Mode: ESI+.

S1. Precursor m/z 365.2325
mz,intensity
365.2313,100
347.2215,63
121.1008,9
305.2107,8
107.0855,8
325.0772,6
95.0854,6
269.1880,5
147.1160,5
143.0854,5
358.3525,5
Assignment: Ion formula C21H33O5+; adduct and structure open. Estimated probability 1.00. Retention 4.1 min.
Chance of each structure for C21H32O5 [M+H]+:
Tetrahydrocortisone, CC12CCC(O)CC1CCC1C2C(=O)CC2(C)C1CCC2(O)C(=O)CO 0.38
Tetrahydroaldosterone, CC12CCC(O)CC1CCC1C2C2CC3(C(O)O2)C(C(=O)CO)CCC13 0.13
CC12OC3C4C5(C)CCC(O)CC5CCC4(O1)C1(O)CCC2C1(C)C3O 0.04
other 0.45

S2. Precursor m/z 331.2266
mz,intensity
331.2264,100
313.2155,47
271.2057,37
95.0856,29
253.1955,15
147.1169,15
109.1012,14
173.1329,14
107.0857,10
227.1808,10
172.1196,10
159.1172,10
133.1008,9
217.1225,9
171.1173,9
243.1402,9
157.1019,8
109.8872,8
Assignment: Assigned ions: 313.2155 C21H29O2+, 271.2057 C19H27O+, 95.0856 C7H11+. Ion formula C21H31O3+; adduct and structure open. Estimated probability 0.99. Retention 4.1 min.

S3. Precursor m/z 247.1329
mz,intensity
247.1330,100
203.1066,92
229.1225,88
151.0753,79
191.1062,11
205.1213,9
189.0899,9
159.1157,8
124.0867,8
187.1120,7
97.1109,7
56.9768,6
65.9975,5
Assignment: Level 2: Gamma-CEHC | C15H20O4 | [M+H-H2O]+ | C(=O)(O)CCC1(C)CCc2cc(O)c(C)c(C)c2O1. Retention 4.3 min.

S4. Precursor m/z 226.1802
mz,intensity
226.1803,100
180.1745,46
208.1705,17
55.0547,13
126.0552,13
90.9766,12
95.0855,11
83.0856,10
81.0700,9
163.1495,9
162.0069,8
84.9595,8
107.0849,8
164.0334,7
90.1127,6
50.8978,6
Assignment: Ion formula C13H24NO2+; adduct and structure open. Estimated probability 1.00. Retention 4.3 min.

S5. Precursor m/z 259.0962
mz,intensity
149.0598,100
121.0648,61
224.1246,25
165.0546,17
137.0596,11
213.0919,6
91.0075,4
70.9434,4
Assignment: Ion formula C15H15O4+; adduct and structure open. Likely class: Stilbenes. Estimated probability 1.00. Retention 4.4 min.

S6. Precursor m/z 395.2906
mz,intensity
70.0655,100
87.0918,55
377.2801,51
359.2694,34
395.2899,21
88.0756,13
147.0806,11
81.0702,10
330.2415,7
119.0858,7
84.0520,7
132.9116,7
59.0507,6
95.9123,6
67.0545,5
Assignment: C22H39N2O4+; most likely C22H38N2O4 as [M+H]+. No structure assigned. Estimated probability 0.81. Retention 4.5 min.

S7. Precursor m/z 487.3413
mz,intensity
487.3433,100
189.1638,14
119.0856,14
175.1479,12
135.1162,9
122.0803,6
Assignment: Ion formula C30H47O5+; adduct and structure open. Likely class: Prenol lipids. Estimated probability 0.98. Retention 4.8 min.
Chance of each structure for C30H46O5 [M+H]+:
CC1(C)CCC2(C(=O)O)C(=C3CCC4C5(C)CCC(O)C(C)(C=O)C5CCC4(C)C3(C)CC2O)C1 0.07
CC1(C(=O)O)CCC2(C)CCC3(C)C(=CCC4C5(C)CCC(O)C(C)(C(=O)O)C5CCC43C)C2C1 0.06
other 0.87

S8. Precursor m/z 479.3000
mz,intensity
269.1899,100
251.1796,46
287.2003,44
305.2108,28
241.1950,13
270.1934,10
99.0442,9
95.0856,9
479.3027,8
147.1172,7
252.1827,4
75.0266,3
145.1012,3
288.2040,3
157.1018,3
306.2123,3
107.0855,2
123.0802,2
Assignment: C27H43O7+; most likely C27H42O7 as [M+H]+. No structure assigned. Likely class: Steroids and steroid derivatives. Estimated probability 0.98. Retention 4.8 min.

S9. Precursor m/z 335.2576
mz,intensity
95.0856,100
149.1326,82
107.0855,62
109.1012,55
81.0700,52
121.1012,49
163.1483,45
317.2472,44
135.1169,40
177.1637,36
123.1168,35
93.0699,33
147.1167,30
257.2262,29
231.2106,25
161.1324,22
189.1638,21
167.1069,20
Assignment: Ion formula C21H35O3+; adduct and structure open. Estimated probability 1.00. Retention 4.9 min.

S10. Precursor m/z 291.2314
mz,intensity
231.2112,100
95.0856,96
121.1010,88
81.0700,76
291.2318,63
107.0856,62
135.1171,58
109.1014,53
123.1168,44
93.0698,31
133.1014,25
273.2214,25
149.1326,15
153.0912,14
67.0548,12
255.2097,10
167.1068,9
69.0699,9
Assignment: Fragments: 231.2112 C17H27+, 95.0856 C7H11+. Ion formula C19H31O2+; adduct and structure open. Estimated probability 0.99. Retention 4.9 min.
Chance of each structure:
CC12CCC3C(CCC4CCCCC43C)C1CC(=O)OC2 as [M+H]+ 0.24
CC1(O)CCC2C(CCC3CCCCC32C)C1CCC(=O)O as [M+H-H2O]+ 0.03
other 0.73

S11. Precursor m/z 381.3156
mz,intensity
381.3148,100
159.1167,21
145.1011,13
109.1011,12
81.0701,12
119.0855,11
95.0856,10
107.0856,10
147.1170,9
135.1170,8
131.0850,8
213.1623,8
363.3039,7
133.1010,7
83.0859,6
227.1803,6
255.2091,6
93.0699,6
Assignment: Assigned ions: 159.1167 C12H15+, 145.1011 C11H13+. Ion formula C27H41O+; adduct and structure open. Likely class: Steroids and steroid derivatives. Estimated probability 1.00. Retention 5.1 min.

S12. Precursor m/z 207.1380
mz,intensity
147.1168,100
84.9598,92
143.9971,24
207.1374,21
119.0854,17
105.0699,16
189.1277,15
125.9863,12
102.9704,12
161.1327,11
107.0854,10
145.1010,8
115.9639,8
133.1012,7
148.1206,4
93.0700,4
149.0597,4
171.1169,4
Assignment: Ion formula C13H19O2+; adduct and structure open. Estimated probability 1.00. Retention 5.1 min.

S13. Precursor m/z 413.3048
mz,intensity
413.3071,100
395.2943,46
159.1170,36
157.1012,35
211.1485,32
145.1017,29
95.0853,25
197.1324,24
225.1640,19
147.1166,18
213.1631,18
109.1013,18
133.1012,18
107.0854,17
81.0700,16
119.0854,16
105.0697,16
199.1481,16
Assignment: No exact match. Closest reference: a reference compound, CC(CCC(O)C(C)C(=O)O)C1CCC2C3C(O)CC4CC(O)CCC4(C)C3CCC12C ([M+H-2H2O]+ 415.3207), shifted by -2.0157 (-H2). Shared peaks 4, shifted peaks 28. That gives C27H41O3+. The scaffold is a hypothesis. Retention 5.2 min.

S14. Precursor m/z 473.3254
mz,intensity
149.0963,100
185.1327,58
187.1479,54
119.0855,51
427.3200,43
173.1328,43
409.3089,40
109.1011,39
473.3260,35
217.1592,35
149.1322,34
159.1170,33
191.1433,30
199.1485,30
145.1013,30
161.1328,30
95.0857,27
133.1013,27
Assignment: Level 3: related to the [M+H]+ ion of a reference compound, C=C(C)C1CCC2(C(=O)O)CCC3(C)C(CCC4C5(C)CCC(=O)C(C)(C)C5C(O)CC43C)C12, with +O -CH2 (+1.9793 Da). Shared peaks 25, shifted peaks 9. Ion C29H45O5+, neutral C29H44O5. The formula is firmer than the structure. Retention 5.2 min.

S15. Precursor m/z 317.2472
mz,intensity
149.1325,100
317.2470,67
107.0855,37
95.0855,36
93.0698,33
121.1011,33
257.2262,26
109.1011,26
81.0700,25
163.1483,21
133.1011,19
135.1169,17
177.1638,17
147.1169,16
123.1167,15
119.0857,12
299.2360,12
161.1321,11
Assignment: Main product ions: 149.1325 C11H17+, 107.0855 C8H11+. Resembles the [M+H-H2O]+ spectrum of a known compound (CC(=CCCC(C)C1CCC(C)C12CC=C(C)C(O)C2)CO, m/z 289.2526); the precursor differs by +CO. (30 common, 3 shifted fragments) Ion formula C21H33O2+. The link is tentative. Retention 5.3 min.

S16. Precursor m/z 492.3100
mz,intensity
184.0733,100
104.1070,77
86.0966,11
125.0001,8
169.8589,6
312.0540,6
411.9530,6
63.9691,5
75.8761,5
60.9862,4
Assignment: Main product ions: 184.0733 C5H15NO4P+, 125.0001 C2H6O4P+, 104.1070 C5H14NO+, 86.0966 C5H12N+. Level 3: LPC 16:2 | C24H46NO7P | [M+H]+. The chain is known only by its carbons and double bonds. Retention 5.5 min.

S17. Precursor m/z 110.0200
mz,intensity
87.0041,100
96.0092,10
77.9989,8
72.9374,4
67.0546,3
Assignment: Not annotated. Retention 5.5 min.

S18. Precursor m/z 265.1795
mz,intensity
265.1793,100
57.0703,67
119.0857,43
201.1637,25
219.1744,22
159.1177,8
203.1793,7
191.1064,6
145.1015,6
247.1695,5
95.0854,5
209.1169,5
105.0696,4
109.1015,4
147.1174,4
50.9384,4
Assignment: Ion formula C16H25O3+; adduct and structure open. Estimated probability 0.99. Retention 5.6 min.

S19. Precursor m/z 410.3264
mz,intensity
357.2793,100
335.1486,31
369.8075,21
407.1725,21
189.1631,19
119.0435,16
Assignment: Main product ions: 357.2793 C24H37O2+, 189.1631 C14H21+. Ion formula C24H44NO4+; adduct and structure open. Likely class: Steroids and steroid derivatives. Estimated probability 0.97. Retention 5.7 min.
Chance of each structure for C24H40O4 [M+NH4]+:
Hyodeoxycholic acid, CC(CCC(=O)O)C1CCC2C3CC(O)C4CC(O)CCC4(C)C3CCC12C 0.29
Isodeoxycholic acid, CC(CCC(=O)O)C1CCC2C3C(O)CC4CCCCC4(C)C3CC(O)C12C 0.04
Deoxycholic acid, CC(CCC(=O)O)C1CCC2C3CCC4CC(O)CCC4(C)C3CC(O)C12C 0.03
other 0.64

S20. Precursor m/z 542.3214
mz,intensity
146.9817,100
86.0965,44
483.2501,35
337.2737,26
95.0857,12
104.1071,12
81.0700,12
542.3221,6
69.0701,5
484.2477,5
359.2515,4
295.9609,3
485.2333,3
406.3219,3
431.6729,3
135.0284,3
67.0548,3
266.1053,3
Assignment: C26H50NNaO7P+; most likely C26H50NO7P as [M+Na]+. No structure assigned. Likely class: Glycerophospholipids. Estimated probability 0.95. Retention 5.9 min.

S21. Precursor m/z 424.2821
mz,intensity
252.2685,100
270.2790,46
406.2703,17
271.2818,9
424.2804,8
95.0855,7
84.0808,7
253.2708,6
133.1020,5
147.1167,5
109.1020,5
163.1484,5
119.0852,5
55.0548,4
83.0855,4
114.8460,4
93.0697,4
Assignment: C20H43NO6P+; most likely C20H42NO6P as [M+H]+. No structure assigned. Likely class: Glycerophospholipids. Estimated probability 0.88. Retention 6.1 min.

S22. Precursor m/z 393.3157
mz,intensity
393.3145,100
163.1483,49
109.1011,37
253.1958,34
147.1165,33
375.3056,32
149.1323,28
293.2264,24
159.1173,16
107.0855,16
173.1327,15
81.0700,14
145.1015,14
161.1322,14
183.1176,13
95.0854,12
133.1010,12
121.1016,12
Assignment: Main product ions: 253.1958 C19H25+, 163.1483 C12H19+, 147.1165 C11H15+, 109.1011 C8H13+. Ion formula C28H41O+; adduct and structure open. Estimated probability 0.90. Retention 6.1 min.

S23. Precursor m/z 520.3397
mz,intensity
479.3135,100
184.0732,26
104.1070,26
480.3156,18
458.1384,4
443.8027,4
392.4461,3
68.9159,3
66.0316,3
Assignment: Ion formula C26H51NO7P+; adduct and structure open. Likely class: Glycerophospholipids. Estimated probability 0.95. Retention 6.1 min.

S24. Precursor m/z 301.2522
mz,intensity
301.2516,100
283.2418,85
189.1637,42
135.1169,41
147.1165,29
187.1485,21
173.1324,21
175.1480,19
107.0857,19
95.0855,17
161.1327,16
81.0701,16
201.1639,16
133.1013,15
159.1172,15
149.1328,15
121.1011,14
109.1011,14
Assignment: Ion formula C21H33O+; adduct and structure open. Likely class: Steroids and steroid derivatives. Estimated probability 1.00. Retention 6.2 min.

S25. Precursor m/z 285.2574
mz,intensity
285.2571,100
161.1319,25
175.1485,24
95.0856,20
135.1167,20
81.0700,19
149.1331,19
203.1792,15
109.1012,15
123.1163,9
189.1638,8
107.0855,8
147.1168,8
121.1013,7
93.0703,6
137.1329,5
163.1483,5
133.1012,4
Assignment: Peaks explained: 175.1485 C13H19+, 161.1319 C12H17+, 149.1331 C11H17+, 135.1167 C10H15+, 95.0856 C7H11+, 81.0700 C6H9+. Ion formula C21H33+; adduct and structure open. Likely class: Steroids and steroid derivatives. Estimated probability 1.00. Retention 6.3 min.
Chance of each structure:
pregnanediol, CC(O)C1CCC2C3CCC4CC(O)CCC4(C)C3CCC12C as [M+H-2H2O]+ 0.46
5alpha-pregnene-3beta-ol, C=CC1CCC2C3CCC4CC(O)CCC4(C)C3CCC12C as [M+H-H2O]+ 0.04
other 0.50

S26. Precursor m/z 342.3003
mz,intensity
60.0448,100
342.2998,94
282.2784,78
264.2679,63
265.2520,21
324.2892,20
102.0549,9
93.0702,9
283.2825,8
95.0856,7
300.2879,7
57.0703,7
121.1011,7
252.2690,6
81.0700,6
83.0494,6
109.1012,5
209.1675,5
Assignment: Ion formula C20H40NO3+; adduct and structure open. Estimated probability 1.00. Retention 6.4 min.

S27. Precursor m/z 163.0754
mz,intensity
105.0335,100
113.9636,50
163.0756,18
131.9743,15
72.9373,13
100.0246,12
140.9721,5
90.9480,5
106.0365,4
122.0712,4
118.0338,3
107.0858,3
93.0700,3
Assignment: Ion formula C10H11O2+; adduct and structure open. Estimated probability 0.92. Retention 6.5 min.
Chance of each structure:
Benzoylacetone, CC(=O)CC(=O)c1ccccc1 as [M+H]+ 0.30
Allyl benzoate, C=CCOC(=O)c1ccccc1 as [M+H]+ 0.06
2-hydroxypropyl benzoate, CC(O)COC(=O)c1ccccc1 as [M+H-H2O]+ 0.05
3-hydroxypropyl benzoate, O=C(OCCCO)c1ccccc1 as [M+H-H2O]+ 0.03
other 0.56

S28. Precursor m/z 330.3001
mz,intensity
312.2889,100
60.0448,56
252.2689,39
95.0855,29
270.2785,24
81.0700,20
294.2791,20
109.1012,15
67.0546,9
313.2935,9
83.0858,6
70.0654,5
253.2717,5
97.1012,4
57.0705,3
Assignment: Fragments: 312.2889 C19H38NO2+, 270.2785 C17H36NO+, 252.2689 C17H34N+, 95.0855 C7H11+, 81.0700 C6H9+, 60.0448 C2H6NO+. C19H40NO3+; most likely C19H39NO3 as [M+H]+. No structure assigned. Likely class: Sphingolipids. Estimated probability 0.99. Retention 6.6 min.

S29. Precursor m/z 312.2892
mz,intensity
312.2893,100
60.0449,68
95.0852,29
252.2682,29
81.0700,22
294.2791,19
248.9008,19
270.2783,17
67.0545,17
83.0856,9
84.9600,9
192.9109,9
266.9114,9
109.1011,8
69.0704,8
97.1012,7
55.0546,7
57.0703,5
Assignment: Assigned ions: 294.2791 C19H36NO+, 270.2783 C17H36NO+, 252.2682 C17H34N+, 95.0852 C7H11+, 81.0700 C6H9+, 60.0449 C2H6NO+. Ion formula C19H38NO2+; adduct and structure open. Estimated probability 0.99. Retention 6.7 min.

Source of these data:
Source: Rattus norvegicus
Acquired on: Q Exactive
Study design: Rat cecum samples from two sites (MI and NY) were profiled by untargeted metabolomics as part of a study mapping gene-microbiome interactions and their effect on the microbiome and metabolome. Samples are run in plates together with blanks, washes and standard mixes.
Preparation in this study: Cecum content extracted in 50% methanol, diluted 10x, 5 uL injected; C18 reverse-phase UHPLC on Thermo Q Exactive, positive mode LC-MS/MS.
This injection: extract: 50% MeOH; setting: site MI; method: C18 reverse phase, positive mode, Q Exactive; material: cecum
Data set: CMI - SEED - Cecum Metabolomics
